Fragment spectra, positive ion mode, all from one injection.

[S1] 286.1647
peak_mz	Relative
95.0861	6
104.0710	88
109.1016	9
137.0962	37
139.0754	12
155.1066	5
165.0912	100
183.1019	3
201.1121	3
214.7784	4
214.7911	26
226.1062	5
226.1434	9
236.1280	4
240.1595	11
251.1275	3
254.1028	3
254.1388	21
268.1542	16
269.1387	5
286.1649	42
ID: The ion is C14H24NO5+. tR 319 s.
Peak formulas, by exact mass: 286.1649 = C14H24NO5+ precursor; 269.1387 = C14H21O5+ loss of NH3; 268.1542 = C14H22NO4+ loss of H2O; 254.1388 = C13H20NO4+ loss of CH4O; 240.1595 = C13H22NO3+ loss of CH2O2; 226.1434 = C12H20NO3+ loss of C2H4O2; 165.0912 = C10H13O2+ loss of C4H11NO3; 155.1066 = C9H15O2+ loss of C5H9NO3; 139.0754 = C8H11O2+ loss of C6H13NO3; 137.0962 = C9H13O+ loss of C5H11NO4; 109.1016 = C8H13+ loss of C6H11NO5; 104.0710 = C4H10NO2+ loss of C10H14O3; 95.0861 = C7H11+ loss of C7H13NO5

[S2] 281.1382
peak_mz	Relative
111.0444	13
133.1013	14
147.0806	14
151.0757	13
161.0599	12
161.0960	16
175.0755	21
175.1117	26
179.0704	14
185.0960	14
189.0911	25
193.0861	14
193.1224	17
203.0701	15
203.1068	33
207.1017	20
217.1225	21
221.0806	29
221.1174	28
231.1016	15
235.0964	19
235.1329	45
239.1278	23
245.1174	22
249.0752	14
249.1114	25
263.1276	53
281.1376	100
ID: The ion is C15H21O5+. tR 320 s.
Peak formulas, by exact mass: 281.1376 = C15H21O5+ precursor; 263.1276 = C15H19O4+ loss of H2O; 245.1174 = C15H17O3+ loss of 2 H2O; 239.1278 = C13H19O4+ loss of C2H2O; 235.1329 = C14H19O3+ loss of CH2O2; 235.0964 = C13H15O4+ loss of C2H6O; 231.1016 = C14H15O3+ loss of CH6O2; 221.1174 = C13H17O3+ loss of C2H4O2; 221.0806 = C12H13O4+ loss of C3H8O; 217.1225 = C14H17O2+ loss of CH2O2 + H2O; 207.1017 = C12H15O3+ loss of C3H6O2; 203.1068 = C13H15O2+ loss of C2H6O3; 203.0701 = C12H11O3+ loss of C3H10O2; 193.1224 = C12H17O2+ loss of C3H4O3; 193.0861 = C11H13O3+ loss of C4H8O2; 189.0911 = C12H13O2+ loss of C3H8O3; 185.0960 = C13H13O+ loss of C2H8O4; 179.0704 = C10H11O3+ loss of C5H10O2; 175.1117 = C12H15O+ loss of C3H6O4; 175.0755 = C11H11O2+ loss of C4H10O3; 161.0960 = C11H13O+ loss of C4H8O4; 161.0599 = C10H9O2+ loss of C5H12O3; 151.0757 = C9H11O2+ loss of C6H10O3; 147.0806 = C10H11O+ loss of C5H10O4; 133.1013 = C10H13+ loss of C5H8O5; 111.0444 = C6H7O2+ loss of C9H14O3

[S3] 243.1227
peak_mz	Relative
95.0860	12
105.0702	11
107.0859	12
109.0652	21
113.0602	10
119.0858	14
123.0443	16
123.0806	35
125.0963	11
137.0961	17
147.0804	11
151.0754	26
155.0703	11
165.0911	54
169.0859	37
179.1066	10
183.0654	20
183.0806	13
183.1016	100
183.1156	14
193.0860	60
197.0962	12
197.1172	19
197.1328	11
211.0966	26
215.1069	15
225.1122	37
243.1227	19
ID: Ion C12H19O5+, likely [M+H]+ of C12H18O5; structure open. tR 321 s.
Peak formulas, by exact mass: 243.1227 = C12H19O5+ precursor; 225.1122 = C12H17O4+ loss of H2O; 211.0966 = C11H15O4+ loss of CH4O; 197.1172 = C11H17O3+ loss of CH2O2; 193.0860 = C11H13O3+ loss of CH6O2; 183.1016 = C10H15O3+ loss of C2H4O2; 183.0654 = C9H11O4+ loss of C3H8O; 179.1066 = C11H15O2+ loss of CH2O2 + H2O; 169.0859 = C9H13O3+ loss of C3H6O2; 165.0911 = C10H13O2+ loss of C2H6O3; 155.0703 = C8H11O3+ loss of C4H8O2; 151.0754 = C9H11O2+ loss of C3H8O3; 147.0804 = C10H11O+ loss of C2H8O4; 137.0961 = C9H13O+ loss of C3H6O4; 125.0963 = C8H13O+ loss of C4H6O4; 123.0806 = C8H11O+ loss of C4H8O4; 123.0443 = C7H7O2+ loss of C5H12O3; 119.0858 = C9H11+ loss of C3H8O5; 113.0602 = C6H9O2+ loss of C6H10O3; 109.0652 = C7H9O+ loss of C5H10O4; 107.0859 = C8H11+ loss of C4H8O5; 105.0702 = C8H9+ loss of C4H10O5; 95.0860 = C7H11+ loss of C5H8O5

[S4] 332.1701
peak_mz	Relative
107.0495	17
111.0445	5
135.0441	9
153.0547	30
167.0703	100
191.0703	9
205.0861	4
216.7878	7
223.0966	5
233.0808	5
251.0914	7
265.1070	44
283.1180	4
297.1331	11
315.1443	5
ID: Ion C15H26NO7+, likely [M+NH4]+ of C15H22O7; structure open. tR 322 s.
Peak formulas, by exact mass: 315.1443 = C15H23O7+ loss of NH3; 297.1331 = C15H21O6+ loss of H2O + NH3; 283.1180 = C14H19O6+ loss of CH7NO; 265.1070 = C14H17O5+ loss of CH9NO2; 251.0914 = C13H15O5+ loss of C2H11NO2; 233.0808 = C13H13O4+ loss of C2H13NO3; 223.0966 = C12H15O4+ loss of C3H11NO3; 205.0861 = C12H13O3+ loss of C3H13NO4; 167.0703 = C9H11O3+ loss of C6H15NO4; 153.0547 = C8H9O3+ loss of C7H17NO4; 135.0441 = C8H7O2+ loss of C7H19NO5; 111.0445 = C6H7O2+; 107.0495 = C7H7O+

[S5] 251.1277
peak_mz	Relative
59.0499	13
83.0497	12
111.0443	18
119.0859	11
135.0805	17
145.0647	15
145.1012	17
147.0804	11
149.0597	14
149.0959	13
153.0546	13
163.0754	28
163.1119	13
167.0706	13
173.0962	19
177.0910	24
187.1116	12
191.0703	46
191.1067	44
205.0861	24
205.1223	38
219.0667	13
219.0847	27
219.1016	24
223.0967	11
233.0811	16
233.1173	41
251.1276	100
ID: The ion is C14H19O4+. tR 323 s.
Peak formulas, by exact mass: 251.1276 = C14H19O4+ precursor; 233.1173 = C14H17O3+ loss of H2O; 223.0967 = C12H15O4+ loss of C2H4; 219.1016 = C13H15O3+ loss of CH4O; 205.1223 = C13H17O2+ loss of CH2O2; 205.0861 = C12H13O3+ loss of C2H6O; 191.1067 = C12H15O2+ loss of C2H4O2; 191.0703 = C11H11O3+ loss of C3H8O; 187.1116 = C13H15O+ loss of CH2O2 + H2O; 177.0910 = C11H13O2+ loss of C3H6O2; 173.0962 = C12H13O+ loss of C2H6O3; 167.0706 = C9H11O3+ loss of C5H8O; 163.1119 = C11H15O+ loss of C3H4O3; 163.0754 = C10H11O2+ loss of C4H8O2; 153.0546 = C8H9O3+ loss of C6H10O; 149.0959 = C10H13O+ loss of C4H6O3; 149.0597 = C9H9O2+ loss of C5H10O2; 147.0804 = C10H11O+ loss of C4H8O3; 145.1012 = C11H13+ loss of C3H6O4; 145.0647 = C10H9O+ loss of C4H10O3; 135.0805 = C9H11O+ loss of C5H8O3; 119.0859 = C9H11+ loss of C5H8O4; 111.0443 = C6H7O2+ loss of C8H12O2; 83.0497 = C5H7O+ loss of C9H12O3; 59.0499 = C3H7O+ loss of C11H12O3

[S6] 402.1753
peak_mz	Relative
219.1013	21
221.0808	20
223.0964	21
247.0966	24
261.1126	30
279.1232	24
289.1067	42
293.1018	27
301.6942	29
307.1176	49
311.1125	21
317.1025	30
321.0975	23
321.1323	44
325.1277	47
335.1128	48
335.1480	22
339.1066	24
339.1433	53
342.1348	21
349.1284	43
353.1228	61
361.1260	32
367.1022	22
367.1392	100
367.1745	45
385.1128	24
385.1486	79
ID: Ion C18H28NO9+, likely [M+NH4]+ of C18H24O9; structure open. tR 325 s.
Peak formulas, by exact mass: 367.1392 = C18H23O8+ loss of H2O + NH3; 353.1228 = C17H21O8+ loss of CH7NO; 349.1284 = C18H21O7+ loss of 2 H2O + NH3; 335.1128 = C17H19O7+ loss of CH9NO2; 321.0975 = C16H17O7+ loss of C2H11NO2; 317.1025 = C17H17O6+ loss of CH11NO3; 311.1125 = C15H19O7+ loss of C3H9NO2; 307.1176 = C16H19O6+ loss of C2H9NO3; 293.1018 = C15H17O6+ loss of C3H11NO3; 289.1067 = C16H17O5+ loss of C2H11NO4; 279.1232 = C15H19O5+ loss of C3H9NO4; 261.1126 = C15H17O4+ loss of C3H11NO5; 223.0964 = C12H15O4+ loss of C6H13NO5; 221.0808 = C12H13O4+ loss of C6H15NO5; 219.1013 = C13H15O3+ loss of C5H13NO6

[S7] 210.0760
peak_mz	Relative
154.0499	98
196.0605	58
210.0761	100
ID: The ion is C10H12NO4+. tR 327 s.
Peak formulas, by exact mass: 210.0761 = C10H12NO4+ precursor; 196.0605 = C9H10NO4+ loss of CH2; 154.0499 = C7H8NO3+ loss of C3H4O

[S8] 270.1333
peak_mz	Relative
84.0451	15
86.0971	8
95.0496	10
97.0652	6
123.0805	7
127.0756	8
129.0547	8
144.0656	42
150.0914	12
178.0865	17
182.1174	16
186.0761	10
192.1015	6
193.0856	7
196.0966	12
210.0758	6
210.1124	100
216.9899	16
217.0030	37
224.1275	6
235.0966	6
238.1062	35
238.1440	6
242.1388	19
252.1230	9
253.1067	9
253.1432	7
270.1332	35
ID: The ion is C13H20NO5+. tR 331 s.
Peak formulas, by exact mass: 270.1332 = C13H20NO5+ precursor; 253.1067 = C13H17O5+ loss of NH3; 252.1230 = C13H18NO4+ loss of H2O; 242.1388 = C12H20NO4+ loss of CO; 235.0966 = C13H15O4+ loss of H2O + NH3; 210.1124 = C11H16NO3+ loss of C2H4O2; 210.0758 = C10H12NO4+ loss of C3H8O; 196.0966 = C10H14NO3+ loss of C3H6O2; 193.0856 = C11H13O3+ loss of C2H7NO2; 192.1015 = C11H14NO2+ loss of C2H6O3; 186.0761 = C8H12NO4+ loss of C5H8O; 182.1174 = C10H16NO2+ loss of C3H4O3; 178.0865 = C10H12NO2+ loss of C3H8O3; 150.0914 = C9H12NO+ loss of C4H8O4; 144.0656 = C6H10NO3+ loss of C7H10O2; 129.0547 = C6H9O3+ loss of C7H11NO2; 127.0756 = C7H11O2+ loss of C6H9NO3; 123.0805 = C8H11O+ loss of C5H9NO4; 97.0652 = C6H9O+ loss of C7H11NO4; 95.0496 = C6H7O+ loss of C7H13NO4; 86.0971 = C5H12N+ loss of C8H8O5; 84.0451 = C4H6NO+ loss of C9H14O4

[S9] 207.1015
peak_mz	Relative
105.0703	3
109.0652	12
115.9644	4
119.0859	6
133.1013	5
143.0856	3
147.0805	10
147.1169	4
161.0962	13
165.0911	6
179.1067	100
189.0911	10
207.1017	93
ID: The ion is C12H15O3+. tR 332 s.
Peak formulas, by exact mass: 207.1017 = C12H15O3+ precursor; 189.0911 = C12H13O2+ loss of H2O; 179.1067 = C11H15O2+ loss of CO; 165.0911 = C10H13O2+ loss of C2H2O; 161.0962 = C11H13O+ loss of CH2O2; 147.0805 = C10H11O+ loss of C2H4O2; 133.1013 = C10H13+ loss of C2H2O3; 119.0859 = C9H11+ loss of C3H4O3; 109.0652 = C7H9O+ loss of C5H6O2

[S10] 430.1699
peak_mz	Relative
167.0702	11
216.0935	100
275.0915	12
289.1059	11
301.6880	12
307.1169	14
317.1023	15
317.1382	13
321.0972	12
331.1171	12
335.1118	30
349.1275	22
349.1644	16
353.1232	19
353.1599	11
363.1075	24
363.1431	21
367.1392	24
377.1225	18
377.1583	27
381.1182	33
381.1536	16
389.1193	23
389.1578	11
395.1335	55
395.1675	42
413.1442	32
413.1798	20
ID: Ion C19H28NO10+, likely [M+NH4]+ of C19H24O10; structure open. tR 333 s.
Peak formulas, by exact mass: 413.1442 = C19H25O10+ loss of NH3; 395.1335 = C19H23O9+ loss of H2O + NH3; 381.1182 = C18H21O9+ loss of CH7NO; 367.1392 = C18H23O8+ loss of CH5NO2; 363.1075 = C18H19O8+ loss of CH9NO2; 353.1599 = C18H25O7+ loss of CH3NO3; 353.1232 = C17H21O8+ loss of C2H7NO2; 321.0972 = C16H17O7+ loss of C3H11NO3; 317.1382 = C18H21O5+ loss of CH7NO5; 317.1023 = C17H17O6+ loss of C2H11NO4; 216.0935 = C17H12+•; 167.0702 = C9H11O3+

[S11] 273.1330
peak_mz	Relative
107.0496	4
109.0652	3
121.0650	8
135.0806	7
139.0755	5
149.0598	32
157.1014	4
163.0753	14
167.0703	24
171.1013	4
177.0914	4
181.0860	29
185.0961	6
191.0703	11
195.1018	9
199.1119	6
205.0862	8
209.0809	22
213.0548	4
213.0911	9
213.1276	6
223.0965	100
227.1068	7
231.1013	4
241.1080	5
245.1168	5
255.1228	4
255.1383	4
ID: Ion C13H21O6+, likely [M+H]+ of C13H20O6; structure open. tR 334 s.
Peak formulas, by exact mass: 241.1080 = C12H17O5+ loss of CH4O; 223.0965 = C12H15O4+ loss of CH6O2; 209.0809 = C11H13O4+ loss of C2H8O2; 205.0862 = C12H13O3+ loss of CH8O3; 195.1018 = C11H15O3+ loss of C2H6O3; 191.0703 = C11H11O3+ loss of C2H10O3; 181.0860 = C10H13O3+ loss of C3H8O3; 171.1013 = C9H15O3+ loss of C4H6O3; 167.0703 = C9H11O3+ loss of C4H10O3; 163.0753 = C10H11O2+ loss of C3H10O4; 157.1014 = C12H13+ loss of CH8O6; 149.0598 = C9H9O2+ loss of C4H12O4; 139.0755 = C8H11O2+ loss of C5H10O4; 135.0806 = C9H11O+ loss of C4H10O5; 121.0650 = C8H9O+ loss of C5H12O5; 107.0496 = C7H7O+ loss of C6H14O5

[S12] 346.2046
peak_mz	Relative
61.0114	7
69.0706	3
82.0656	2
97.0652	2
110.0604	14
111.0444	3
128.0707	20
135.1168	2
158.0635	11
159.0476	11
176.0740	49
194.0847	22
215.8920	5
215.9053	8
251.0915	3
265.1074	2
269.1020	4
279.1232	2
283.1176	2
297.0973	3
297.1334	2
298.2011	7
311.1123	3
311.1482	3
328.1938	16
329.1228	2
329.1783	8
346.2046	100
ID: Formula C17H31NO4S ([M+H]+), rings plus double bonds: 3. No structure assigned. tR 339 s.
Peak formulas, by exact mass: 346.2046 = C17H32NO4S+ precursor; 329.1783 = C17H29O4S+ loss of NH3; 328.1938 = C17H30NO3S+ loss of H2O; 298.2011 = C16H28NO4+ loss of CH4S; 194.0847 = C7H16NO3S+ loss of C10H16O; 176.0740 = C7H14NO2S+ loss of C10H18O2; 159.0476 = C7H11O2S+ loss of C10H21NO2; 158.0635 = C7H12NOS+ loss of C10H20O3; 135.1168 = C10H15+; 128.0707 = C6H10NO2+; 111.0444 = C6H7O2+; 110.0604 = C6H8NO+; 82.0656 = C5H8N+; 69.0706 = C5H9+; 61.0114 = C2H5S+

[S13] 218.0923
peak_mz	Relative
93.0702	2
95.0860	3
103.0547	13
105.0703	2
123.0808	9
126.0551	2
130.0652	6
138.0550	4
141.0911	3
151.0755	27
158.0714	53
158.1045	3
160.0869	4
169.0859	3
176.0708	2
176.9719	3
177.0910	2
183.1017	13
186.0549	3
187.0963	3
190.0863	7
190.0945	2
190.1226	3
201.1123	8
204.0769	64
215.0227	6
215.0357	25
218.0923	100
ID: Ion C11H12N3O2+, likely [M+H]+ of C11H11N3O2; structure open. tR 340 s.
Peak formulas, by exact mass: 218.0923 = C11H12N3O2+ precursor; 204.0769 = C10H10N3O2+ loss of CH2; 160.0869 = C9H10N3+ loss of C2H2O2; 158.0714 = C9H8N3+ loss of C2H4O2; 151.0755 = C9H11O2+ loss of C2HN3; 138.0550 = C7H8NO2+ loss of C4H4N2; 130.0652 = C9H8N+ loss of C2H4N2O2; 123.0808 = C8H11O+ loss of C3HN3O; 103.0547 = C8H7+ loss of C3H5N3O2

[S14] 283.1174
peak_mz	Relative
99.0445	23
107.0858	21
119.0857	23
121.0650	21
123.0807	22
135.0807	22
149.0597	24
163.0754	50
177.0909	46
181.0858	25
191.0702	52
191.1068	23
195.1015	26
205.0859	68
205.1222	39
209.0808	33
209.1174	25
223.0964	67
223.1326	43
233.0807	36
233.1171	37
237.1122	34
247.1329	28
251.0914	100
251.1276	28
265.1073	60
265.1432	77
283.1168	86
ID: The ion is C14H19O6+. tR 341 s.
Peak formulas, by exact mass: 283.1168 = C14H19O6+ precursor; 265.1073 = C14H17O5+ loss of H2O; 251.0914 = C13H15O5+ loss of CH4O; 237.1122 = C13H17O4+ loss of CH2O2; 233.0807 = C13H13O4+ loss of CH6O2; 223.0964 = C12H15O4+ loss of C2H4O2; 209.1174 = C12H17O3+ loss of C2H2O3; 209.0808 = C11H13O4+ loss of C3H6O2; 205.1222 = C13H17O2+ loss of CH2O4; 205.0859 = C12H13O3+ loss of C2H6O3; 195.1015 = C11H15O3+ loss of C3H4O3; 191.1068 = C12H15O2+ loss of C2H4O4; 191.0702 = C11H11O3+ loss of C3H8O3; 181.0858 = C10H13O3+ loss of C4H6O3; 177.0909 = C11H13O2+ loss of C3H6O4; 163.0754 = C10H11O2+ loss of C4H8O4; 149.0597 = C9H9O2+ loss of C5H10O4; 135.0807 = C9H11O+ loss of C5H8O5; 123.0807 = C8H11O+ loss of C6H8O5; 121.0650 = C8H9O+ loss of C6H10O5; 119.0857 = C9H11+ loss of C5H8O6; 107.0858 = C8H11+ loss of C6H8O6; 99.0445 = C5H7O2+ loss of C9H12O4

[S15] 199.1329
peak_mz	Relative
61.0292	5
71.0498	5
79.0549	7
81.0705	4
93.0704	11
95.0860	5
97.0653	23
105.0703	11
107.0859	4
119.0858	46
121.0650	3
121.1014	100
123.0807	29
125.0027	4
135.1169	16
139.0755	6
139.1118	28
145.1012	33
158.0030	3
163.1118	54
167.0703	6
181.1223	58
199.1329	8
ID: Ion C11H19O3+, likely [M+H]+ of C11H18O3; structure open. tR 343 s.
Peak formulas, by exact mass: 199.1329 = C11H19O3+ precursor; 181.1223 = C11H17O2+ loss of H2O; 163.1118 = C11H15O+ loss of 2 H2O; 145.1012 = C11H13+ loss of 3 H2O; 139.1118 = C9H15O+ loss of C2H4O2; 139.0755 = C8H11O2+ loss of C3H8O; 135.1169 = C10H15+ loss of CH2O2 + H2O; 123.0807 = C8H11O+ loss of C3H8O2; 121.1014 = C9H13+ loss of C2H6O3; 119.0858 = C9H11+ loss of C2H8O3; 107.0859 = C8H11+ loss of C3H8O3; 105.0703 = C8H9+ loss of C3H10O3; 97.0653 = C6H9O+ loss of C5H10O2; 95.0860 = C7H11+ loss of C4H8O3; 93.0704 = C7H9+ loss of C4H10O3; 79.0549 = C6H7+ loss of C5H12O3; 71.0498 = C4H7O+ loss of C7H12O2; 61.0292 = C2H5O2+ loss of C9H14O

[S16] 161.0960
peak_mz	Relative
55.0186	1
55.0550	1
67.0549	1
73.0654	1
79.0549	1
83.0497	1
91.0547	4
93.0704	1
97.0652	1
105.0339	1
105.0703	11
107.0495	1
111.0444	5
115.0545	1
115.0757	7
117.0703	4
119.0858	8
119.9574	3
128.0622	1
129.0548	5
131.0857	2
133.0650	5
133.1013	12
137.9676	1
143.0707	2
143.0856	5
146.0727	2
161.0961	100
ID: The ion is C11H13O+. tR 344 s.
Peak formulas, by exact mass: 161.0961 = C11H13O+ precursor; 146.0727 = C10H10O+•; 143.0856 = C11H11+ loss of H2O; 133.1013 = C10H13+ loss of CO; 133.0650 = C9H9O+ loss of C2H4; 131.0857 = C10H11+ loss of CH2O; 128.0622 = C10H8+•; 119.0858 = C9H11+ loss of C2H2O; 117.0703 = C9H9+ loss of C2H4O; 115.0545 = C9H7+ loss of C2H6O; 107.0495 = C7H7O+ loss of C4H6; 105.0703 = C8H9+ loss of C3H4O; 105.0339 = C7H5O+ loss of C4H8; 97.0652 = C6H9O+ loss of C5H4; 93.0704 = C7H9+ loss of C4H4O; 91.0547 = C7H7+ loss of C4H6O; 83.0497 = C5H7O+ loss of C6H6; 79.0549 = C6H7+ loss of C5H6O; 73.0654 = C4H9O+ loss of C7H4; 67.0549 = C5H7+ loss of C6H6O; 55.0550 = C4H7+ loss of C7H6O; 55.0186 = C3H3O+ loss of C8H10

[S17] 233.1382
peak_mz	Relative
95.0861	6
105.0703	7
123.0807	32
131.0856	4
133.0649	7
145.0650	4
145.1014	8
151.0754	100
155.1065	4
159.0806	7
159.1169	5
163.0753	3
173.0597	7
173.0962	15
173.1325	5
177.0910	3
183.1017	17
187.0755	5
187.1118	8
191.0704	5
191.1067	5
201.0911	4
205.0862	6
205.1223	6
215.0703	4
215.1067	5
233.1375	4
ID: Ion C11H21O5+, likely [M+H]+ of C11H20O5; structure open. tR 346 s.
Peak formulas, by exact mass: 233.1375 = C11H21O5+ precursor; 183.1017 = C10H15O3+ loss of CH6O2; 151.0754 = C9H11O2+ loss of C2H10O3; 133.0649 = C9H9O+ loss of C2H12O4; 123.0807 = C8H11O+ loss of C3H10O4; 105.0703 = C8H9+ loss of C3H12O5; 95.0861 = C7H11+ loss of C4H10O5

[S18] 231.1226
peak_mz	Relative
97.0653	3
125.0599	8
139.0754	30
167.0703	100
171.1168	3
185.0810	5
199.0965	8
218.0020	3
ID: Ion C11H19O5+, likely [M+H]+ of C11H18O5; structure open. tR 348 s.
Peak formulas, by exact mass: 199.0965 = C10H15O4+ loss of CH4O; 185.0810 = C9H13O4+ loss of C2H6O; 167.0703 = C9H11O3+ loss of C2H8O2; 139.0754 = C8H11O2+ loss of C3H8O3; 125.0599 = C7H9O2+ loss of C4H10O3

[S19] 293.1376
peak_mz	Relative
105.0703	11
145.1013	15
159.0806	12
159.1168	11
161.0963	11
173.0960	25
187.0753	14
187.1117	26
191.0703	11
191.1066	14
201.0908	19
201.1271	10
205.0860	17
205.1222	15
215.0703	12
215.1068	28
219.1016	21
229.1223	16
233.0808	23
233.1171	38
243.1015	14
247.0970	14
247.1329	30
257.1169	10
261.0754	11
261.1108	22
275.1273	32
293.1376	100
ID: The ion is C16H21O5+. tR 348 s.
Peak formulas, by exact mass: 293.1376 = C16H21O5+ precursor; 257.1169 = C16H17O3+ loss of 2 H2O; 247.1329 = C15H19O3+ loss of CH2O2; 247.0970 = C14H15O4+ loss of C2H6O; 243.1015 = C15H15O3+ loss of CH6O2; 233.1171 = C14H17O3+ loss of C2H4O2; 233.0808 = C13H13O4+ loss of C3H8O; 229.1223 = C15H17O2+ loss of CH2O2 + H2O; 219.1016 = C13H15O3+ loss of C3H6O2; 215.1068 = C14H15O2+ loss of C2H6O3; 215.0703 = C13H11O3+ loss of C3H10O2; 205.1222 = C13H17O2+ loss of C3H4O3; 205.0860 = C12H13O3+ loss of C4H8O2; 201.1271 = C14H17O+ loss of C2H4O4; 201.0908 = C13H13O2+ loss of C3H8O3; 191.1066 = C12H15O2+ loss of C4H6O3; 191.0703 = C11H11O3+ loss of C5H10O2; 187.1117 = C13H15O+ loss of C3H6O4; 187.0753 = C12H11O2+ loss of C4H10O3; 173.0960 = C12H13O+ loss of C4H8O4; 161.0963 = C11H13O+ loss of C5H8O4; 159.1168 = C12H15+ loss of C4H6O5; 159.0806 = C11H11O+ loss of C5H10O4; 145.1013 = C11H13+ loss of C5H8O5; 105.0703 = C8H9+ loss of C8H12O5

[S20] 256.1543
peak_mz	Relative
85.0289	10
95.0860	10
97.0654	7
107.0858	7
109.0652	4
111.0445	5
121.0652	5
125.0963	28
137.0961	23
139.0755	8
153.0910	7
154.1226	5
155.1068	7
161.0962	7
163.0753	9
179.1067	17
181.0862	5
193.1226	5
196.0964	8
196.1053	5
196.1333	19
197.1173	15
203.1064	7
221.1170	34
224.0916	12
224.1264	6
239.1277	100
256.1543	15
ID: The ion is C13H22NO4+. tR 349 s.
Peak formulas, by exact mass: 256.1543 = C13H22NO4+ precursor; 239.1277 = C13H19O4+ loss of NH3; 221.1170 = C13H17O3+ loss of H2O + NH3; 203.1064 = C13H15O2+ loss of 2 H2O + NH3; 197.1173 = C11H17O3+ loss of C2H5NO; 196.1333 = C11H18NO2+ loss of C2H4O2; 196.0964 = C10H14NO3+ loss of C3H8O; 193.1226 = C12H17O2+ loss of CH5NO2; 181.0862 = C10H13O3+ loss of C3H9NO; 179.1067 = C11H15O2+ loss of C2H7NO2; 163.0753 = C10H11O2+ loss of C3H11NO2; 161.0962 = C11H13O+ loss of C2H9NO3; 155.1068 = C9H15O2+ loss of C4H7NO2; 154.1226 = C9H16NO+ loss of C4H6O3; 153.0910 = C9H13O2+ loss of C4H9NO2; 139.0755 = C8H11O2+ loss of C5H11NO2; 137.0961 = C9H13O+ loss of C4H9NO3; 125.0963 = C8H13O+ loss of C5H9NO3; 121.0652 = C8H9O+ loss of C5H13NO3; 111.0445 = C6H7O2+ loss of C7H15NO2; 109.0652 = C7H9O+ loss of C6H13NO3; 107.0858 = C8H11+ loss of C5H11NO4; 97.0654 = C6H9O+ loss of C7H13NO3; 95.0860 = C7H11+ loss of C6H11NO4; 85.0289 = C4H5O2+ loss of C9H17NO2

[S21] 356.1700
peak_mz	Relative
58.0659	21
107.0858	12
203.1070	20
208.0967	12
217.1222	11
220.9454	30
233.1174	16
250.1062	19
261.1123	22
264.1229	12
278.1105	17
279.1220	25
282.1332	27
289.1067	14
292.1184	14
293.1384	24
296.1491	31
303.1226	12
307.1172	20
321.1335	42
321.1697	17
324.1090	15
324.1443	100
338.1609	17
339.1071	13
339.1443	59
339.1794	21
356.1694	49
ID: The ion is C17H26NO7+. tR 351 s.
Peak formulas, by exact mass: 356.1694 = C17H26NO7+ precursor; 339.1443 = C17H23O7+ loss of NH3; 338.1609 = C17H24NO6+ loss of H2O; 324.1443 = C16H22NO6+ loss of CH4O; 321.1335 = C17H21O6+ loss of H2O + NH3; 303.1226 = C17H19O5+ loss of 2 H2O + NH3; 296.1491 = C15H22NO5+ loss of C2H4O2; 293.1384 = C16H21O5+ loss of CH5NO2; 292.1184 = C15H18NO5+ loss of C2H8O2; 289.1067 = C16H17O5+ loss of CH9NO2; 264.1229 = C14H18NO4+ loss of C3H8O3; 261.1123 = C15H17O4+ loss of C2H9NO3; 233.1174 = C14H17O3+ loss of C3H9NO4; 217.1222 = C14H17O2+ loss of C3H9NO5; 208.0967 = C11H14NO3+ loss of C6H12O4; 203.1070 = C13H15O2+ loss of C4H11NO5; 107.0858 = C8H11+

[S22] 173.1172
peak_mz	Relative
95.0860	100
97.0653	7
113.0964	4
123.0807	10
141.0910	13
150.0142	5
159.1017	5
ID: The ion is C9H17O3+. tR 353 s.
Peak formulas, by exact mass: 159.1017 = C8H15O3+ loss of CH2; 141.0910 = C8H13O2+ loss of CH4O; 123.0807 = C8H11O+ loss of CH6O2; 97.0653 = C6H9O+ loss of C3H8O2; 95.0860 = C7H11+ loss of C2H6O3

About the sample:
Organism listed for the study: Synechococcus and Environmental
Acquired on: Q-Exactive HF
Preparation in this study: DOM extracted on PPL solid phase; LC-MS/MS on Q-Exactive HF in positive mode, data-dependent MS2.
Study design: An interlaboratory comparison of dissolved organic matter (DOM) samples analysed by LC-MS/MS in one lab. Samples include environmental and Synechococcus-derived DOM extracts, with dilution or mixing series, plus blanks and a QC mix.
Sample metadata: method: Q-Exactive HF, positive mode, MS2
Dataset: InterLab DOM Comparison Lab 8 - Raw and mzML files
Keywords: InterLab DOM Samples
